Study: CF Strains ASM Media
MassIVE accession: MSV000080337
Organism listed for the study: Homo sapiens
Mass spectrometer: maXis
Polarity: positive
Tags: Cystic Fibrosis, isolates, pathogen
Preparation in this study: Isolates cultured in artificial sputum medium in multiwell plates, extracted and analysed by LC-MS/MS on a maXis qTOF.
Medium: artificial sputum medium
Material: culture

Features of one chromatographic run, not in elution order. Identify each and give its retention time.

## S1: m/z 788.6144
# top (60-100%)
184.0735 [C5H15NO4P+]
# mid (5-25%)
86.0991, 87.0462, 98.9878, 117.0946, 124.0857, 145.0876, 157.1245, 164.0031, 186.0838, 221.1472, 233.1661, 273.2295, 380.2518, 429.2593, 439.1548, 495.3848, 509.4643, 524.3736 [C26H55NO7P+], 601.5164, 786.6047
# low (0-5%)
107.0856 [C8H11+], 148.9366, 166.0639, 185.0717, 369.2694, 463.3355, 605.5355, 606.5729, 620.2889, 650.5217, 665.9692, 667.5091, 748.5018, 787.0046, 788.6110 [C44H87NO8P+ precursor]
Annotation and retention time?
PC 36:1, C44H86NO8P, [M+H]+; phosphatidylcholine by its class-specific fragments. Sum composition; the individual chains are not resolved. tR 11.6 min.

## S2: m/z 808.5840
# top (60-100%)
184.0735
# high (25-60%)
146.9824 [C2H5NaO4P+], 625.5150, 749.5110 [C41H75NaO8P+]
# mid (5-25%)
86.0973 [C5H12N+], 87.0424, 99.0828, 157.1199, 175.1311, 177.1160, 207.9962, 216.9227, 261.2298, 283.2661, 285.8313, 451.3690, 522.6818, 526.3922, 540.9811, 559.5060, 603.5406, 604.5234, 605.5307, 622.4496 [C32H65NO8P+], 624.5045, 626.5193, 626.5826, 627.5390 [C41H71O4+], 641.4983, 688.6119, 696.9832, 698.4272, 711.6153, 743.5775, 753.5355 [C41H79NaO8P+], 805.5258
Annotation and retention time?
Composition C44H84NNaO8P+; not identified further. Likely class: Glycerophospholipids. This ion alone may not settle the call. (p = 0.91). tR 11.8 min.

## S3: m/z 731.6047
# top (60-100%)
184.0733 [C5H15NO4P+]
# mid (5-25%)
185.0773
# low (0-5%)
59.0714, 83.0861, 86.0935, 97.0975, 98.9857, 124.9998 [C2H6O4P+], 133.0814, 135.9646, 136.1385, 151.1474, 177.1239, 183.8480, 186.0783, 205.1163, 219.1621, 234.1717, 287.1769, 308.2850, 337.2607, 339.2950, 392.2959, 496.3430, 590.5296, 675.4412, 727.4749, 727.9674, 728.6082
Annotation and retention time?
Fragments are those of a sphingomyelin. Mass fits SM 36:1;O2, C41H83N2O6P, as [M+H]+. Only the total of carbons and double bonds is known. tR 10.0 min.

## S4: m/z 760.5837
# top (60-100%)
184.0734 [C5H15NO4P+]
# mid (5-25%)
101.0753, 185.0794, 197.0801 [C10H13O4+], 271.1994, 284.8341, 297.2725, 361.1970, 430.3928, 457.4029, 466.5288, 474.5706, 485.3181, 508.8365, 532.4525 [C30H63NO4P+], 577.5066, 592.3816, 617.5989, 647.3822, 696.9518, 706.4510, 711.6965, 738.9503, 756.6819, 757.0167, 757.2835, 757.5406, 758.0109, 758.1918, 758.5660, 758.6710, 760.5891 [C42H83NO8P+ precursor]
# low (0-5%)
506.3464, 615.5406, 661.6060, 689.6295
Which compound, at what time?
Fragments are those of a phosphatidylcholine. Mass fits PC 34:1, C42H82NO8P, as [M+H]+. tR 12.7 min.

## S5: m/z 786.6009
# top (60-100%)
184.0742
# mid (5-25%)
185.0751, 599.5009, 725.4957, 783.5830, 786.5945 [C44H85NO8P+ precursor]
# low (0-5%)
87.0461, 113.1046, 115.0771, 124.0923, 125.1351, 146.9794, 148.9827, 155.0087, 228.2236, 282.2832, 307.1135, 334.2101, 456.7864, 524.3734, 525.3753, 533.1679, 578.4907, 578.5242, 579.5143, 600.5079 [C35H71NO4P+], 601.5117, 602.5112, 618.6957, 627.5729, 667.5756, 701.0244, 709.4070, 723.4820, 724.4814, 749.3992
Which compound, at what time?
Composition C44H85NO8P+; not identified further. Likely class: Glycerophospholipids. (p = 0.95). tR 11.2 min.
